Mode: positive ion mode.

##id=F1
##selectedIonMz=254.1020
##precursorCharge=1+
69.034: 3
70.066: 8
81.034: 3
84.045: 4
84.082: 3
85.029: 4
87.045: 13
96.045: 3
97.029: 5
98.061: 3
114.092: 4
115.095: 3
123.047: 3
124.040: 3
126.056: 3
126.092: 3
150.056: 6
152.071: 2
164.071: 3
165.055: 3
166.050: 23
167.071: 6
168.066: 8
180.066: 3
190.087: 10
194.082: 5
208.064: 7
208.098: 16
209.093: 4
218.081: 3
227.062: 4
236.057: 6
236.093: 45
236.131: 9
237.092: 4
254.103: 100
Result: Ion C12H16NO5+, likely [M+H]+ of C12H15NO5; structure open. RT 4.0 min.
Chance of each structure for C12H15NO5 [M+H]+: O=C(O)CCCN1C(=O)C2C3CCC(O3)C2C1=O 0.19; something else 0.81
Peak assignments: m/z 69.034 C4H5O+; m/z 70.066 C4H8N+; m/z 81.034 C5H5O+; m/z 84.045 C4H6NO+; m/z 84.082 C5H10N+; m/z 85.029 C4H5O2+; m/z 87.045 C4H7O2+; m/z 96.045 C5H6NO+; m/z 97.029 C5H5O2+; m/z 98.061 C5H8NO+; m/z 114.092 C6H12NO+; m/z 124.040 C6H6NO2+; m/z 126.056 C6H8NO2+; m/z 126.092 C7H12NO+; m/z 150.056 C8H8NO2+; m/z 152.071 C8H10NO2+; m/z 164.071 C9H10NO2+ (loss of C3H6O3); m/z 165.055 C9H9O3+ (loss of C3H7NO2); m/z 166.050 C8H8NO3+ (loss of C4H8O2); m/z 167.071 C9H11O3+ (loss of C3H5NO2); m/z 168.066 C8H10NO3+ (loss of C4H6O2); m/z 180.066 C9H10NO3+ (loss of C3H6O2); m/z 190.087 C11H12NO2+ (loss of CH2O2 + H2O); m/z 194.082 C10H12NO3+ (loss of C2H4O2); m/z 208.098 C11H14NO3+ (loss of CH2O2); m/z 236.093 C12H14NO4+ (loss of H2O); m/z 254.103 C12H16NO5+ precursor

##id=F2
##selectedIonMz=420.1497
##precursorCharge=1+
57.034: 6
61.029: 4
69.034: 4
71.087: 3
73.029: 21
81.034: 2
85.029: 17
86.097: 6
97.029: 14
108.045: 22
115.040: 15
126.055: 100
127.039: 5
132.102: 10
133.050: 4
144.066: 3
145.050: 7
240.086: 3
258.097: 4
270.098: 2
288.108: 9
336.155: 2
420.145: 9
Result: Ion C17H26NO11+, likely [M+H]+ of C17H25NO11; structure open. RT 4.0 min.
Peak assignments: m/z 57.034 C3H5O+; m/z 69.034 C4H5O+; m/z 73.029 C3H5O2+; m/z 85.029 C4H5O2+; m/z 86.097 C5H12N+; m/z 97.029 C5H5O2+; m/z 108.045 C6H6NO+; m/z 115.040 C5H7O3+; m/z 126.055 C6H8NO2+; m/z 127.039 C6H7O3+; m/z 132.102 C6H14NO2+; m/z 145.050 C6H9O4+; m/z 288.108 C12H18NO7+

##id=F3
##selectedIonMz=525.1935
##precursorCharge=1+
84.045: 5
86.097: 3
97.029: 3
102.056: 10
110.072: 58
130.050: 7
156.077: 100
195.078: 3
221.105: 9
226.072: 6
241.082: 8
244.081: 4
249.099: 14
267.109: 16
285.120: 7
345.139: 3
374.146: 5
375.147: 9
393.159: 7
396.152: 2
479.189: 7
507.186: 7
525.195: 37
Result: Ion formula C21H29N6O10+; adduct and structure open. Class: Polypeptides. RT 4.1 min.
Peak assignments: m/z 84.045 C4H6NO+; m/z 102.056 C4H8NO2+; m/z 110.072 C5H8N3+; m/z 130.050 C5H8NO3+; m/z 156.077 C6H10N3O2+; m/z 221.105 C10H13N4O2+; m/z 226.072 C10H12NO5+; m/z 241.082 C10H13N2O5+; m/z 267.109 C10H19O8+; m/z 285.120 C10H21O9+; m/z 374.146 C16H24NO9+; m/z 507.186 C21H27N6O9+ (loss of H2O); m/z 525.195 C21H29N6O10+ precursor

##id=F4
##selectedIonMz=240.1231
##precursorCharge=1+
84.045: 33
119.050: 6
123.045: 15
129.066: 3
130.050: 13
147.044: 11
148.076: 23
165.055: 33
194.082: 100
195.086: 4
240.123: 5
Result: Ion formula C12H18NO4+; adduct and structure open. Class: Carboxylic acids and derivatives. RT 4.1 min.
Peak assignments: m/z 84.045 C4H6NO+; m/z 119.050 C8H7O+; m/z 123.045 C7H7O2+; m/z 130.050 C5H8NO3+; m/z 147.044 C9H7O2+ (loss of C3H11NO2); m/z 148.076 C9H10NO+ (loss of C3H8O3); m/z 165.055 C9H9O3+ (loss of C3H9NO); m/z 194.082 C10H12NO3+ (loss of C2H6O); m/z 240.123 C12H18NO4+ precursor

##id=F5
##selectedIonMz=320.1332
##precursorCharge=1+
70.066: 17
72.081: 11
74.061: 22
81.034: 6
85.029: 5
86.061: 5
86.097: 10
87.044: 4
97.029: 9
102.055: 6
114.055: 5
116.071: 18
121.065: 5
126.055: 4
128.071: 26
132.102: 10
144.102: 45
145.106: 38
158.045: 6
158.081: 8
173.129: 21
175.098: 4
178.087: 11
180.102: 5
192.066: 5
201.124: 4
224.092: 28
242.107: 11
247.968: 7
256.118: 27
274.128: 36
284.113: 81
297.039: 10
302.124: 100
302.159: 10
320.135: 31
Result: Ion formula C13H22NO8+; adduct and structure open. Class: Carboxylic acids and derivatives. RT 4.1 min.
Peak assignments: m/z 70.066 C4H8N+; m/z 72.081 C4H10N+; m/z 74.061 C3H8NO+; m/z 81.034 C5H5O+; m/z 85.029 C4H5O2+; m/z 86.061 C4H8NO+; m/z 86.097 C5H12N+; m/z 87.044 C4H7O2+; m/z 97.029 C5H5O2+; m/z 102.055 C4H8NO2+; m/z 114.055 C5H8NO2+; m/z 116.071 C5H10NO2+; m/z 121.065 C8H9O+; m/z 126.055 C6H8NO2+; m/z 128.071 C6H10NO2+; m/z 132.102 C6H14NO2+; m/z 144.102 C7H14NO2+; m/z 158.045 C6H8NO4+; m/z 158.081 C7H12NO3+; m/z 175.098 C8H15O4+; m/z 178.087 C10H12NO2+; m/z 180.102 C10H14NO2+; m/z 192.066 C10H10NO3+; m/z 224.092 C11H14NO4+ (loss of C2H8O4); m/z 256.118 C12H18NO5+ (loss of CH2O2 + H2O); m/z 284.113 C13H18NO6+ (loss of 2 H2O); m/z 302.124 C13H20NO7+ (loss of H2O); m/z 320.135 C13H22NO8+ precursor

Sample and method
Source given for the study: cereal vinegar sediment (food)
Mass spectrometer: Q Exactive HF-X
Preparation in this study: 100 mg sediment extracted with 80% methanol containing 2-chlorophenylalanine, bead grinding, ultrasonication, centrifugation, 0.22 um filtration. Vanquish UHPLC, HSS T3 column, Q Exactive HF-X, positive mode, DDA HCD.
Material: cereal vinegar sediment
Method: positive mode, HSS T3, Q Exactive HF-X
Extract: 80% methanol
Study: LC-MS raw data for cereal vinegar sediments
